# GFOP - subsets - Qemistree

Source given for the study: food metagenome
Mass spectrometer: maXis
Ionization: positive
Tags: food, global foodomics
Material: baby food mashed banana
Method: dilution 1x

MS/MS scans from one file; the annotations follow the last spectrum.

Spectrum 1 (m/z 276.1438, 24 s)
276.143 102 precursor
259.135 28
258.132 266 C12H20NO5+ loss of H2O
231.142 95
230.138 999 C11H20NO4+ loss of CH2O2
213.132 40
212.128 348 C11H18NO3+ loss of CH2O2 + H2O
210.113 48 C11H16NO3+ loss of CH6O3
194.117 39
182.116 41 C10H16NO2+ loss of C2H6O4
170.117 67 C9H16NO2+
168.101 82 C9H14NO2+
166.120 27
164.105 51
161.068 291
156.066 68 C7H10NO3+
144.101 26
144.066 31
143.057 126
140.106 51 C8H14NO+
138.055 64 C7H8NO2+
132.101 103 C6H14NO2+
128.106 135 C7H14NO+
127.039 98 C6H7O3+
126.091 26
114.055 32
112.039 128 C5H6NO2+
111.044 26
108.044 30
99.043 26
98.095 42 C6H12N+
97.029 59 C5H5O2+
88.040 118
87.032 133
86.097 122 C5H12N+
85.029 25
Spectrum 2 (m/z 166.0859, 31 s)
121.083 85
120.080 999 C8H10N+ phenylalanine immonium
119.073 20
118.066 15 C8H8N+ loss of CH4O2
107.049 20
105.045 109
104.057 60
103.054 705 C8H7+ loss of CH5NO2
95.049 50 C6H7O+ loss of C3H5NO
93.070 57 C7H9+ from *Cc1ccccc1
91.055 61 C7H7+ benzyl/tropylium
79.055 36 C6H7+ from *c1ccccc1
77.039 30
Spectrum 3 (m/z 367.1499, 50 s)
365.106 148
349.138 102
333.116 55
332.112 304 C17H18NO6+ loss of H2O + NH3
303.133 178 C16H19N2O4+ loss of CH2O2 + H2O
276.120 177 C15H18NO4+ loss of C2H5NO3
274.106 47
258.109 144
230.082 124 C16H10N2+•
229.096 363 C13H13N2O2+
220.078 52
218.064 159 C8H12NO6+
203.054 192
202.079 101
200.055 46
198.090 50 C13H12NO+
189.072 69
188.070 999 C11H10NO2+
185.044 50
183.090 160 C12H11N2+
182.057 52
172.061 163 C7H10NO4+
171.092 53
170.059 151 C11H8NO+
168.080 168 C12H10N+
160.075 47 C10H10NO+
156.080 397 C11H10N+
154.050 49 C7H8NO3+
147.064 79
146.060 787 C9H8NO+
145.082 59
144.081 370 C10H10N+
143.076 50
132.080 141 C9H10N+
130.065 358 C9H8N+
118.066 113
Spectrum 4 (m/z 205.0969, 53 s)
189.075 20
188.071 153 C11H10NO2+ loss of NH3
171.062 16
170.059 188 C11H8NO+ loss of H2O + NH3
160.094 15
160.075 32
159.092 147 C10H11N2+ tryptophan immonium
155.060 46
149.060 14
147.063 85
146.059 999 C9H8NO+ loss of C2H5NO
145.083 36
144.080 455 C10H10N+ loss of CH3NO2
143.072 485 C10H9N+•
142.065 251 C10H8N+ loss of CH5NO2
133.083 20
132.080 319 C9H10N+ from *Cc1c[nH]c2ccccc12
132.047 13
131.068 20
131.049 17
130.064 187 C9H8N+ indolylmethyl (quinolinium)
127.055 10
119.067 65
118.065 920 C8H8N+ from *c1c[nH]c2ccccc12
117.057 137 C8H7N+•
116.058 26
115.054 171 C9H7+ loss of C2H6N2O2
103.055 14
91.054 57 C7H7+
Spectrum 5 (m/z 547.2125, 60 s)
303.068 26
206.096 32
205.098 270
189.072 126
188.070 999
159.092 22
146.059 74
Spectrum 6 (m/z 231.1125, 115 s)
214.088 37
196.075 26 C13H10NO+ loss of H2O + NH3
188.071 30 C11H10NO2+ loss of C2H5N
185.107 12
184.076 11
172.075 26
170.097 27 C12H12N+ loss of CH3NO2
170.060 25
169.086 50
168.080 321 C12H10N+ loss of CH5NO2
167.073 38
160.078 10
159.099 119
158.096 999 C11H12N+ loss of C2H3NO2
157.089 117 C11H11N+•
156.081 137 C11H10N+ loss of C2H5NO2
155.069 31
154.065 128 C11H8N+ loss of C2H7NO2
146.060 108 C9H8NO+ loss of C4H7NO
144.078 100
143.073 445 C10H9N+•
142.067 24
141.069 27
131.070 18
130.065 179 C9H8N+ indolylmethyl (quinolinium)
129.070 23
118.064 42 C8H8N+
117.058 25
115.054 11
Spectrum 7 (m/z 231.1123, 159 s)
214.086 32 C13H12NO2+ loss of NH3
196.076 12 C13H10NO+ loss of H2O + NH3
188.071 36 C11H10NO2+ loss of C2H5N
185.108 11
172.071 18
170.095 29 C12H12N+ loss of CH3NO2
170.060 15
169.088 59
168.080 285 C12H10N+ loss of CH5NO2
167.072 46
159.099 99
158.096 999 C11H12N+ loss of C2H3NO2
157.087 104 C11H11N+•
156.081 112 C11H10N+ loss of C2H5NO2
155.062 27
154.066 159
146.060 75 C9H8NO+ loss of C4H7NO
145.082 12
144.079 88 C10H10N+ loss of C3H5NO2
143.073 426 C10H9N+•
142.064 16 C10H8N+ loss of C3H7NO2
141.065 11
134.046 24
132.080 14
131.069 17
130.065 170 C9H8N+ indolylmethyl (quinolinium)
128.053 11
118.066 60 C8H8N+
117.059 22
116.033 15
115.055 17
74.025 23
Spectrum 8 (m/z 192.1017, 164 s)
192.102 999 precursor
151.096 68
150.091 374 C9H12NO+ loss of C2H2O
149.083 129 C9H11NO+•
148.073 41
135.042 66
134.059 192 C8H8NO+ loss of C3H6O
108.079 184 C7H10N+ loss of C4H4O2
107.071 67
106.066 76
Spectrum 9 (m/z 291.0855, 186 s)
271.058 78
243.066 47
216.071 39
215.071 186
207.065 147 C11H11O4+ loss of C4H4O2
205.083 39
189.058 46
179.072 83
177.054 55 C10H9O3+
165.053 92 C9H9O3+
163.041 57
161.057 110
160.076 37
149.022 130
147.044 259 C9H7O2+
143.046 65
140.040 72
139.038 999 C7H7O3+
137.023 49 C7H5O3+
123.043 592 C7H7O2+
120.079 47
119.049 104 C8H7O+
Spectrum 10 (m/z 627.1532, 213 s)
625.035 22
624.032 153
623.030 14
542.010 17
321.051 28
320.046 163
319.043 999 C15H11O8+
318.976 17
131.049 15
129.055 29
85.028 26
Spectrum 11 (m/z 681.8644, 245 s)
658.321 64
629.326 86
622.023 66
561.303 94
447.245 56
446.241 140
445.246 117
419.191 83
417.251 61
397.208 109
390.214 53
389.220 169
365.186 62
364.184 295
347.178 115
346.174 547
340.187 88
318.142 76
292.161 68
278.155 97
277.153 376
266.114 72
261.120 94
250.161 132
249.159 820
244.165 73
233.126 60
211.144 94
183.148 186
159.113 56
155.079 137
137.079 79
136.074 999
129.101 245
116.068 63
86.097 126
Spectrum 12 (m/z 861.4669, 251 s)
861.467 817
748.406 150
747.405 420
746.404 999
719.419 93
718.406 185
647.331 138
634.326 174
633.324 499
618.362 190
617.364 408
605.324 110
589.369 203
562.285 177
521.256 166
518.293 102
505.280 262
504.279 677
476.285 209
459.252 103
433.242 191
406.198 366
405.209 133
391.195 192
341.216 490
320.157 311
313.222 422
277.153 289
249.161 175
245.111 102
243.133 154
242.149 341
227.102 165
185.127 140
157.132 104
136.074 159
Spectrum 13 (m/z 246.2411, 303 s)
246.241 999 precursor
228.232 288 C14H30NO+ loss of H2O
202.213 63
165.040 28
106.085 149
102.091 32
88.076 93
Spectrum 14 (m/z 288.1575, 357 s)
288.158 324 precursor
175.074 10 C11H11O2+ from *C=CCCc1ccc2c(c1)OCO2
161.059 32 C10H9O2+
153.115 27
152.105 35
145.062 10
140.107 20 C8H14NO+ from *C=CC(=O)N1CCCCC1
139.092 17
138.090 283 C8H12NO+ from *C=CC(=O)N1CCCCC1
136.046 101
135.043 999 C8H7O2+ methylenedioxybenzyl or methoxybenzoyl
131.047 13 C9H7O+
112.075 15
105.034 14
Spectrum 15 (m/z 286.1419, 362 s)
286.141 140 precursor
203.059 13
202.057 110
201.053 999 C12H9O3+ from *C(=O)C=CC=Cc1ccc2c(c1)OCO2
201.006 12
173.058 100 C11H9O2+ from *C=CC=Cc1ccc2c(c1)OCO2
172.047 18
171.042 205 C11H7O2+
159.042 59 C10H7O2+
151.098 31
150.091 11 C9H12NO+
144.050 29
143.048 262 C10H7O+
136.048 23
135.043 330 C8H7O2+
117.072 13
116.057 21
115.053 156 C9H7+
112.075 32 C6H10NO+ from *C(=O)N1CCCCC1
103.053 11
Spectrum 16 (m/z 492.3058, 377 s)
492.306 161 precursor
475.302 13
474.295 32
310.245 16
309.241 33
258.108 29
185.075 63
184.072 999 C5H15NO4P+
124.999 81 C2H6O4P+
105.110 14
104.106 205 C5H14NO+
86.096 35
Spectrum 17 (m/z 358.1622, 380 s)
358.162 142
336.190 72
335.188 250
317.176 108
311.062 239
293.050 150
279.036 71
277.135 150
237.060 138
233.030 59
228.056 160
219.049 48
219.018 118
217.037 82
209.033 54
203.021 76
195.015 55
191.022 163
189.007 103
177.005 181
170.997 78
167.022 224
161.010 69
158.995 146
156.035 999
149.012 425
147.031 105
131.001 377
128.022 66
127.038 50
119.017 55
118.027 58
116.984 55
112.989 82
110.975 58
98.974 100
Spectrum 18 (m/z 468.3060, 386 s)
468.306 160 precursor
451.300 10
450.294 30
286.244 13
285.240 62 C17H33O3+
258.109 29
186.075 12
185.075 59
184.072 999 C5H15NO4P+
124.998 91 C2H6O4P+
105.107 11
104.106 230 C5H14NO+
86.096 37

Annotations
1 (276.1438): The ion is C12H22NO6+. Class: Carboxylic acids and derivatives.
Possible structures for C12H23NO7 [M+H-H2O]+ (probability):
CC(C)CC(NCC(=O)C(O)C(O)C(O)CO)C(=O)O: 0.18
CC(C)CC(NC(C=O)C(O)C(O)C(O)CO)C(=O)O: 0.16
something else: 0.66
2 (166.0859): [M+H]+ of Phenylalanine (C9H11NO2); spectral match. NC(Cc1ccccc1)C(=O)O
3 (367.1499): C17H22N2O7, [M+H]+: 1-beta-D-Glucopyranosyl-L-tryptophan or an isomer (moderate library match). NC(Cc1cn(C2OC(CO)C(O)C(O)C2O)c2ccccc12)C(=O)O
4 (205.0969): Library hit: Tryptophan; C11H12N2O2; [M+H]+; [nH]1cc(CC(N)C(=O)O)c2ccccc12.
5 (547.2125): Unassigned.
6 (231.1125): Tetrahydroharman-3-carboxylic acid, C13H14N2O2, [M+H]+, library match (level 2). SMILES CC1NC(C(=O)O)Cc2c1[nH]c1ccccc21
7 (231.1123): [M+H]+, C13H14N2O2, CC1NC(C(=O)O)Cc2c1[nH]c1ccccc21, Tetrahydroharman-3-carboxylic acid [level 2]
8 (192.1017): The ion is C11H14NO2+.
9 (291.0855): [M+H]+ of epicatechin (C15H14O6); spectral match. c1c(O)cc2c(c1O)CC(O)C(c1ccc(O)c(O)c1)O2 Could also be 3`,4,4`,5,7-Pentahydroxyflavan (Oc1cc(O)c2c(c1)OC(c1ccc(O)c(O)c1)CC2O).
10 (627.1532): The ion is C27H31O17+.
11 (681.8644): No annotation.
12 (861.4669): Unassigned.
13 (246.2411): The ion is C14H32NO2+. (p = 1.00)
14 (288.1575): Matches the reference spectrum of Piperanine. Formula C17H21NO3, ion [M+H]+, structure O=C(C=CCCc1ccc2c(c1)OCO2)N1CCCCC1.
15 (286.1419): Level 2: Piperine | C17H19NO3 | [M+H]+ | O=C(C=CC=Cc1ccc2c(c1)OCO2)N1CCCCC1
16 (492.3058): LPC 16:2, C24H46NO7P, [M+H]+; lysophosphatidylcholine by its class-specific fragments.
17 (358.1622): Unknown.
18 (468.3060): lysophosphatidylcholine; LPC 14:0; C22H46NO7P; [M+H]+.
